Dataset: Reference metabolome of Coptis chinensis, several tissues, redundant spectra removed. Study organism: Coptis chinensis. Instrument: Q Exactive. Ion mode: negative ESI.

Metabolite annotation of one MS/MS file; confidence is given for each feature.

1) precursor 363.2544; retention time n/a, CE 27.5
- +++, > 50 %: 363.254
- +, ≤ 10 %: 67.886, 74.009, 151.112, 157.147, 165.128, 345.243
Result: Composition C22H35O4-; not identified further. Estimated probability 0.98.

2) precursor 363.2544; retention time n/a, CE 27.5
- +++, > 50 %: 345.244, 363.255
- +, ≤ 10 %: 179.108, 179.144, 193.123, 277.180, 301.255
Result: Composition C22H35O4-; not identified further. Estimated probability 1.00.

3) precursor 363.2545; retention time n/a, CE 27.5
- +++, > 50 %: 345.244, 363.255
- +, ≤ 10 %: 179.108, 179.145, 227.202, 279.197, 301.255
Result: Fragment formulas: 345.244 C22H33O3-, 301.255 C21H33O-, 279.197 C17H27O3-, 227.202 C14H27O2-, 179.145 C12H19O-. Composition C22H35O4-; not identified further. Estimated probability 1.00.
